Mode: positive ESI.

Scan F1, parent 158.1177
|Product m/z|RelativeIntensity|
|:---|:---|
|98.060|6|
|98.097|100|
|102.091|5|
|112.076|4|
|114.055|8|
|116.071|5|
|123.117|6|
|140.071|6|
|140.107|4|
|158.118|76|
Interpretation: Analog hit: a known compound | CCNC(CCCC(=O)O)C(=O)O | [M+H]+ | delta -31.9898 | -O2. Likely C8H15NO2, observed as [M+H]+. The formula is firmer than the structure. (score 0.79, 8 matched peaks). Observed at 0.4 min.
Peak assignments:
  98.097 = C6H12N+ (C2H4O2 lost)
  102.091 = C5H12NO+ (C3H4O lost)
  112.076 = C6H10NO+ (C2H6O lost)
  116.071 = C5H10NO2+ (C3H6 lost)
  158.118 = precursor

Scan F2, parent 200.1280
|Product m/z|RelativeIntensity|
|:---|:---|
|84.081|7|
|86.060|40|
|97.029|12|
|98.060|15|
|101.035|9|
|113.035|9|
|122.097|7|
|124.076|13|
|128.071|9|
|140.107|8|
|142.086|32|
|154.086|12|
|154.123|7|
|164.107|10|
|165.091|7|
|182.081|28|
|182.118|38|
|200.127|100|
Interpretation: Composition C10H18NO3+; not identified further. Observed at 0.4 min.
Peak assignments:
  84.081 = C5H10N+
  86.060 = C4H8NO+
  97.029 = C5H5O2+
  98.060 = C5H8NO+
  122.097 = C8H12N+ (C2H6O3 lost)
  124.076 = C7H10NO+ (C3H8O2 lost)
  128.071 = C6H10NO2+ (C4H8O lost)
  140.107 = C8H14NO+ (C2H4O2 lost)
  142.086 = C7H12NO2+ (C3H6O lost)
  154.086 = C8H12NO2+ (C2H6O lost)
  154.123 = C9H16NO+ (CH2O2 lost)
  164.107 = C10H14NO+ (2 H2O lost)
  165.091 = C10H13O2+ (H2O + NH3 lost)
  182.118 = C10H16NO2+ (H2O lost)
  200.127 = precursor

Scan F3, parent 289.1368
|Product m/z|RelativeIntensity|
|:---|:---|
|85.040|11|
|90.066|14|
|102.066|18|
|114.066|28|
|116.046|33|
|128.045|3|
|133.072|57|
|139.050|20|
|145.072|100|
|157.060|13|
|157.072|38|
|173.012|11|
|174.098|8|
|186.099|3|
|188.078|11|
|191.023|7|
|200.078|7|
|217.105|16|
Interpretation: Composition C8H17N8O4+; not identified further. Observed at 0.5 min.
Peak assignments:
  85.040 = C3H5N2O+
  102.066 = C3H8N3O+
  114.066 = C4H8N3O+
  116.046 = C3H6N3O2+
  145.072 = C4H9N4O2+
  157.072 = C5H9N4O2+
  174.098 = C5H12N5O2+
  188.078 = C5H10N5O3+
  200.078 = C6H10N5O3+ (C2H7N3O lost)
  217.105 = C6H13N6O3+ (C2H4N2O lost)

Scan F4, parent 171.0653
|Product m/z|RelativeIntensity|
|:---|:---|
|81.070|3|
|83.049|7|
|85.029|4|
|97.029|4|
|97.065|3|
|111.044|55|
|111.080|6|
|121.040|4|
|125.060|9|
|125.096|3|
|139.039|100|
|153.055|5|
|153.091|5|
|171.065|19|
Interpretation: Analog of 2,6-Dimethoxy-4-methylphenol (COc1cc(C)cc(OC)c1O); mass difference +1.9793, +O -CH2. Formula C8H10O4, [M+H]+. The scaffold is a hypothesis. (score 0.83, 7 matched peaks). Observed at 0.6 min.
Peak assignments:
  81.070 = C6H9+ (C2H2O4 lost)
  83.049 = C5H7O+ (C3H4O3 lost)
  97.029 = C5H5O2+ (C3H6O2 lost)
  111.044 = C6H7O2+ (C2H4O2 lost)
  139.039 = C7H7O3+ (CH4O lost)
  171.065 = precursor

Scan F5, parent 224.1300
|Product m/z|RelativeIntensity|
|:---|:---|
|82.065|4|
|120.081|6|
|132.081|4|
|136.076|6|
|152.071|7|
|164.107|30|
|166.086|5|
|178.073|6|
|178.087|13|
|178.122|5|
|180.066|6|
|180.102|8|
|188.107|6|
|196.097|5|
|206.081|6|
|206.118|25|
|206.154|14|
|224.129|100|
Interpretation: Composition C12H18NO3+; not identified further. Observed at 0.6 min.
Peak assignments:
  82.065 = C5H8N+
  120.081 = C8H10N+
  132.081 = C9H10N+ (C3H8O3 lost)
  136.076 = C8H10NO+ (C4H8O2 lost)
  152.071 = C8H10NO2+ (C4H8O lost)
  164.107 = C10H14NO+ (C2H4O2 lost)
  166.086 = C9H12NO2+ (C3H6O lost)
  178.087 = C10H12NO2+ (C2H6O lost)
  178.122 = C11H16NO+ (CH2O2 lost)
  180.066 = C9H10NO3+ (C3H8 lost)
  180.102 = C10H14NO2+ (C2H4O lost)
  188.107 = C12H14NO+ (2 H2O lost)
  196.097 = C10H14NO3+ (C2H4 lost)
  206.118 = C12H16NO2+ (H2O lost)
  224.129 = precursor

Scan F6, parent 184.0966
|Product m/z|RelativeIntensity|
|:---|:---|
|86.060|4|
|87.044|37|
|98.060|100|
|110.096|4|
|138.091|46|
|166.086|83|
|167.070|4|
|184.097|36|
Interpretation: Composition C9H14NO3+; not identified further. Observed at 0.7 min.
Peak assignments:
  87.044 = C4H7O2+ (C5H7NO lost)
  98.060 = C5H8NO+ (C4H6O2 lost)
  138.091 = C8H12NO+ (CH2O2 lost)
  166.086 = C9H12NO2+ (H2O lost)
  184.097 = precursor

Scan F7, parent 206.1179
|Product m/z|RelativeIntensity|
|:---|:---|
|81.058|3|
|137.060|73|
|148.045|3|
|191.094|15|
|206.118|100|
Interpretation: Composition C12H16NO2+; not identified further. Observed at 1.2 min.
Peak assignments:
  137.060 = C8H9O2+ (C4H7N lost)
  191.094 = C11H13NO2+•
  206.118 = precursor

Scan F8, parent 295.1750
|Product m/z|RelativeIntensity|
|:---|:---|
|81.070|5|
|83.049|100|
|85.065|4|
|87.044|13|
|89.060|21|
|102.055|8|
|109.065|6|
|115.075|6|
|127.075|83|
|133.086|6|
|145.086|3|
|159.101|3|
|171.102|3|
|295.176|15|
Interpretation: Ion C13H27O7+, likely [M+H]+ of C13H26O7; structure open. Observed at 1.3 min.
Peak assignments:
  81.070 = C6H9+
  83.049 = C5H7O+
  85.065 = C5H9O+
  87.044 = C4H7O2+
  89.060 = C4H9O2+
  109.065 = C7H9O+
  115.075 = C6H11O2+
  127.075 = C7H11O2+
  133.086 = C6H13O3+
  295.176 = precursor

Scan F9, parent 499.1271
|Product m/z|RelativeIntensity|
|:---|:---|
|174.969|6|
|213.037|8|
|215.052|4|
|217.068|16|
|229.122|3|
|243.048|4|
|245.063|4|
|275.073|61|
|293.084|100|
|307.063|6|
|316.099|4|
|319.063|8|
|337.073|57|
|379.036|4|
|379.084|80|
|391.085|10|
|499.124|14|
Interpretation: The ion is best explained as C22H27O11S+. Observed at 1.6 min.
Peak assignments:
  174.969 = C5H3O5S+
  213.037 = C13H9OS+
  217.068 = C13H13OS+
  245.063 = C14H13O2S+
  275.073 = C15H15O3S+
  293.084 = C15H17O4S+
  307.063 = C15H15O5S+
  319.063 = C16H15O5S+
  337.073 = C16H17O6S+
  379.084 = C18H19O7S+
  391.085 = C19H19O7S+
  499.124 = precursor

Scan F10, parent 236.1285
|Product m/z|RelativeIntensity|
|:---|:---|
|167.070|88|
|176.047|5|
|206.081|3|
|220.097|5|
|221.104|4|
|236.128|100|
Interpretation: Composition C13H18NO3+; not identified further. Observed at 1.8 min.
Peak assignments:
  167.070 = C9H11O3+ (C4H7N lost)
  220.097 = C12H14NO3+ (CH4 lost)
  236.128 = precursor

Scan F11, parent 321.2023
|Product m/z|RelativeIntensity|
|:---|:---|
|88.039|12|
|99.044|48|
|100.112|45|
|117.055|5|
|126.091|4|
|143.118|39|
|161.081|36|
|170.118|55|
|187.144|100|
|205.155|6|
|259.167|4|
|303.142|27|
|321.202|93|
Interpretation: Ion C14H29N2O6+, likely [M+H]+ of C14H28N2O6; structure open. Observed at 1.9 min.
Peak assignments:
  88.039 = C3H6NO2+
  99.044 = C5H7O2+
  100.112 = C6H14N+
  117.055 = C5H9O3+
  126.091 = C7H12NO+
  143.118 = C7H15N2O+
  161.081 = C7H13O4+
  170.118 = C9H16NO2+
  187.144 = C9H19N2O2+
  205.155 = C9H21N2O3+
  321.202 = precursor

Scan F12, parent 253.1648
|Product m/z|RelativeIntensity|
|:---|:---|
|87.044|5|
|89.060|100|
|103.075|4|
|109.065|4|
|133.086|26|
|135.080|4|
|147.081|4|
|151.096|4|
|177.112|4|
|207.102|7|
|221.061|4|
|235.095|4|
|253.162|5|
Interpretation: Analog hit: Tetraethyleneglycol monobutyl ether | CCCCOCCOCCOCCOCCO | [M+H]+ | delta +1.9793 | +O -CH2. Formula C11H24O6, [M+H]+. The formula is firmer than the structure. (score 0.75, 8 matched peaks). Observed at 1.9 min.
Peak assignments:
  87.044 = C4H7O2+
  89.060 = C4H9O2+
  103.075 = C5H11O2+
  133.086 = C6H13O3+
  151.096 = C6H15O4+
  177.112 = C8H17O4+ (C3H8O2 lost)
  253.162 = precursor

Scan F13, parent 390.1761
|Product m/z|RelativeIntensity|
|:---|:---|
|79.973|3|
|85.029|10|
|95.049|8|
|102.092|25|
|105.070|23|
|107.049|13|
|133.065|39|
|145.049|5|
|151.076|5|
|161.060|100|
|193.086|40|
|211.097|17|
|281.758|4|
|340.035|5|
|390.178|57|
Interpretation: Composition C17H28NO9+; not identified further. Observed at 2.0 min.
Peak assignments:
  85.029 = C4H5O2+
  95.049 = C6H7O+
  105.070 = C8H9+
  107.049 = C7H7O+
  133.065 = C9H9O+
  145.049 = C6H9O4+
  151.076 = C9H11O2+
  161.060 = C10H9O2+
  193.086 = C11H13O3+
  211.097 = C11H15O4+
  390.178 = precursor

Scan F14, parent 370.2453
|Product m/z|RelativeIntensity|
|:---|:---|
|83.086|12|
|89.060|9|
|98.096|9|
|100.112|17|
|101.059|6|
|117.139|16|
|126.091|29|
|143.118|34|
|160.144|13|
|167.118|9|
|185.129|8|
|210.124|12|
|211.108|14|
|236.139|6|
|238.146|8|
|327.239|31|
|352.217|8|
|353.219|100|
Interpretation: Tentative composition C17H32N5O4+. Observed at 2.8 min.
Peak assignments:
  83.086 = C6H11+
  98.096 = C6H12N+
  100.112 = C6H14N+
  101.059 = C5H9O2+
  117.139 = C6H17N2+
  126.091 = C7H12NO+
  143.118 = C7H15N2O+
  160.144 = C7H18N3O+
  167.118 = C9H15N2O+
  185.129 = C9H17N2O2+
  210.124 = C10H16N3O2+
  211.108 = C10H15N2O3+
  236.139 = C12H18N3O2+
  327.239 = C16H31N4O3+ (HNCO lost)
  353.219 = C17H29N4O4+ (NH3 lost)

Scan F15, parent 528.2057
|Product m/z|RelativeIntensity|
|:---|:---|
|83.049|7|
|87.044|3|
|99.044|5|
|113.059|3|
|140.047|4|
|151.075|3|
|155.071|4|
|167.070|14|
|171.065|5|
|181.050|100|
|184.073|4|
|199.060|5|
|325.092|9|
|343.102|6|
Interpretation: Ion C24H34NO12+, likely [M+NH4]+ of C24H30O12; structure open. Observed at 3.0 min.
Peak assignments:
  83.049 = C5H7O+
  99.044 = C5H7O2+
  155.071 = C8H11O3+
  167.070 = C9H11O3+
  171.065 = C8H11O4+
  181.050 = C9H9O4+
  199.060 = C9H11O5+
  325.092 = C15H17O8+
  343.102 = C15H19O9+

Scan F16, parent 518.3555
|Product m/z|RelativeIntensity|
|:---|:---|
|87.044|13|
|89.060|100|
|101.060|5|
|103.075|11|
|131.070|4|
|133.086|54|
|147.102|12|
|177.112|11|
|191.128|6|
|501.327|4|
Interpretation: Level 3: related to the [M+NH4]+ ion of undecaethylene glycol, OCCOCCOCCOCCOCCOCCOCCOCCOCCOCCOCCO, with +CH2 -O (-1.9793 Da). So [M+NH4]+ of C23H48O11. The scaffold is a hypothesis. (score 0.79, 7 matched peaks). Observed at 3.2 min.
Peak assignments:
  87.044 = C4H7O2+
  89.060 = C4H9O2+
  131.070 = C6H11O3+
  133.086 = C6H13O3+
  177.112 = C8H17O4+
  501.327 = C23H49O11+ (NH3 lost)

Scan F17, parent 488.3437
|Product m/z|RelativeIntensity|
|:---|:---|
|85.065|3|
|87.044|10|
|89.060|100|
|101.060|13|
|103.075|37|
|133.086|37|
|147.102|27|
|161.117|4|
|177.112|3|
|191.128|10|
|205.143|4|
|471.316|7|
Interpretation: Ion C22H50NO10+, likely [M+NH4]+ of C22H46O10; structure open. Observed at 3.3 min.
Structure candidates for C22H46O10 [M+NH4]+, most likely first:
  0.28 CCCOCCOCCOCCOCCOCCOCCOCCOCCOCCOC
  0.11 COCCOCCOCCOCCOCCOCCOCCOCCOCCOC(C)C
  0.61 not listed
Peak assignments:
  87.044 = C4H7O2+
  89.060 = C4H9O2+
  101.060 = C5H9O2+
  103.075 = C5H11O2+
  133.086 = C6H13O3+
  147.102 = C7H15O3+
  191.128 = C9H19O4+
  471.316 = C22H47O10+ (NH3 lost)

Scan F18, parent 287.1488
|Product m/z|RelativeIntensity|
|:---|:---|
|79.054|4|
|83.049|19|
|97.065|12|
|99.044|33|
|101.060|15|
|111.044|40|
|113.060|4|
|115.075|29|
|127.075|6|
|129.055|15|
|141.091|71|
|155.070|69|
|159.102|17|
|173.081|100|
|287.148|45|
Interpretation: Tentative composition C14H23O6+. Observed at 3.4 min.
Peak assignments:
  79.054 = C6H7+
  83.049 = C5H7O+
  97.065 = C6H9O+
  99.044 = C5H7O2+
  101.060 = C5H9O2+
  111.044 = C6H7O2+
  113.060 = C6H9O2+
  115.075 = C6H11O2+
  127.075 = C7H11O2+
  129.055 = C6H9O3+
  141.091 = C8H13O2+
  155.070 = C8H11O3+
  159.102 = C8H15O3+
  173.081 = C8H13O4+
  287.148 = precursor

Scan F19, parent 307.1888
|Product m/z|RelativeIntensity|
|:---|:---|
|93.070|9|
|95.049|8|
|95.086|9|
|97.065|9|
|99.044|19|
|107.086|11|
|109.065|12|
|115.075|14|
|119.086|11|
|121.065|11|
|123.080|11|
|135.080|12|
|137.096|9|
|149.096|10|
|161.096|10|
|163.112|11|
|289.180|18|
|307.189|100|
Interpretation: Composition C16H28NaO4+; not identified further. Possibly formed in the source. Observed at 3.5 min.
Peak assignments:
  93.070 = C7H9+
  95.049 = C6H7O+
  95.086 = C7H11+
  97.065 = C6H9O+
  99.044 = C5H7O2+
  107.086 = C8H11+
  109.065 = C7H9O+
  115.075 = C6H11O2+
  119.086 = C9H11+
  121.065 = C8H9O+
  123.080 = C8H11O+
  135.080 = C9H11O+
  137.096 = C9H13O+
  149.096 = C10H13O+
  161.096 = C11H13O+
  163.112 = C11H15O+
  307.189 = precursor

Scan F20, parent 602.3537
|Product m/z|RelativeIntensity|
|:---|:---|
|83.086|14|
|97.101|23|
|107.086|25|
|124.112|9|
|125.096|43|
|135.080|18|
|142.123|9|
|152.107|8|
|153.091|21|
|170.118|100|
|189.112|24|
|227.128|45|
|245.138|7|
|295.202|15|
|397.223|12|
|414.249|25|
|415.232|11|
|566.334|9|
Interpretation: Tentative composition C30H52NO11+. Observed at 4.9 min.
Peak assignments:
  83.086 = C6H11+
  97.101 = C7H13+
  107.086 = C8H11+
  124.112 = C8H14N+
  135.080 = C9H11O+
  142.123 = C8H16NO+
  152.107 = C9H14NO+
  153.091 = C9H13O2+
  170.118 = C9H16NO2+
  189.112 = C9H17O4+
  227.128 = C12H19O4+
  245.138 = C12H21O5+
  397.223 = C21H33O7+
  414.249 = C21H36NO7+
  415.232 = C21H35O8+
  566.334 = C30H48NO9+ (2 H2O lost)

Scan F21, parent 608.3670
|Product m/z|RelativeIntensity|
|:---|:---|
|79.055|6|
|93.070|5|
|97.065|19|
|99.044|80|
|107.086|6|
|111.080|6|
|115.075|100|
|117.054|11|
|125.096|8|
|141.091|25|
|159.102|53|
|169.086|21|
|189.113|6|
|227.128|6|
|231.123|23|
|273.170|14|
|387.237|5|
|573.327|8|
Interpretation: Ion C29H54NO12+, likely [M+NH4]+ of C29H50O12; structure open. Observed at 5.1 min.
Peak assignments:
  79.055 = C6H7+
  93.070 = C7H9+
  97.065 = C6H9O+
  99.044 = C5H7O2+
  107.086 = C8H11+
  111.080 = C7H11O+
  115.075 = C6H11O2+
  117.054 = C5H9O3+
  141.091 = C8H13O2+
  159.102 = C8H15O3+
  169.086 = C9H13O3+
  189.113 = C9H17O4+
  227.128 = C12H19O4+
  231.123 = C11H19O5+
  273.170 = C14H25O5+
  387.237 = C20H35O7+
  573.327 = C29H49O11+ (H2O + NH3 lost)

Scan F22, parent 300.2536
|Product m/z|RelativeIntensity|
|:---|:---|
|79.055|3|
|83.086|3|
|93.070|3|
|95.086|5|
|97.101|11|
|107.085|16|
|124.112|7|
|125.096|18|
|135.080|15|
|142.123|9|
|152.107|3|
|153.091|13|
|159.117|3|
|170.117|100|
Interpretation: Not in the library, but it fragments like Dibutyl nonanedioate (CCCCOC(=O)CCCCCCCC(=O)OCCCC) offset by -0.9840 = +HN -O. That gives C17H33NO3 ([M+H]+). The formula is firmer than the structure. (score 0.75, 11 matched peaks). Observed at 5.8 min.
Peak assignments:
  79.055 = C6H7+
  83.086 = C6H11+
  93.070 = C7H9+
  97.101 = C7H13+
  107.085 = C8H11+
  124.112 = C8H14N+
  135.080 = C9H11O+
  142.123 = C8H16NO+
  152.107 = C9H14NO+
  153.091 = C9H13O2+
  170.117 = C9H16NO2+

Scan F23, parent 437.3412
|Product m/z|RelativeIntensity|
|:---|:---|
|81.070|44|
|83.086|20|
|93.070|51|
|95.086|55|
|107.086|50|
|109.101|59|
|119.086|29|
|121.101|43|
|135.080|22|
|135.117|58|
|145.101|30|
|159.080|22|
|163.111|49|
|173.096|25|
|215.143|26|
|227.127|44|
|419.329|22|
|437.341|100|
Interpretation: Composition C30H45O2+; not identified further. Observed at 6.0 min.
Peak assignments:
  81.070 = C6H9+
  83.086 = C6H11+
  93.070 = C7H9+
  95.086 = C7H11+
  107.086 = C8H11+
  109.101 = C8H13+
  119.086 = C9H11+
  121.101 = C9H13+
  135.080 = C9H11O+
  135.117 = C10H15+
  145.101 = C11H13+
  159.080 = C11H11O+
  163.111 = C11H15O+
  173.096 = C12H13O+
  215.143 = C15H19O+
  419.329 = C30H43O+ (H2O lost)
  437.341 = precursor

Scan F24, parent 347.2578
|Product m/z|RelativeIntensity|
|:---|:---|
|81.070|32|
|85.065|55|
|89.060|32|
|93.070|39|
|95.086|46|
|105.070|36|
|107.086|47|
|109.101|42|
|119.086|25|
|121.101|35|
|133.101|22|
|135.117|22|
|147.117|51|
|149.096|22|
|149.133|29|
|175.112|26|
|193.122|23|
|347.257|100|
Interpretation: Composition C22H35O3+; not identified further. Observed at 6.9 min.
Peak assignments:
  81.070 = C6H9+
  85.065 = C5H9O+
  93.070 = C7H9+
  95.086 = C7H11+
  105.070 = C8H9+
  107.086 = C8H11+
  109.101 = C8H13+
  119.086 = C9H11+
  121.101 = C9H13+
  133.101 = C10H13+
  135.117 = C10H15+
  147.117 = C11H15+
  149.096 = C10H13O+
  149.133 = C11H17+
  175.112 = C12H15O+
  193.122 = C12H17O2+
  347.257 = precursor

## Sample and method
Species named by the depositors: Homo sapiens
MS platform: Q Exactive
Study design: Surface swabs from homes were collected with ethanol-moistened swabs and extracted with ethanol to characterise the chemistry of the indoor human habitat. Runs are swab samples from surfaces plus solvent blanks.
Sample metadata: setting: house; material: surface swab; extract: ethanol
Dataset: Homechem LCMS data
Keywords: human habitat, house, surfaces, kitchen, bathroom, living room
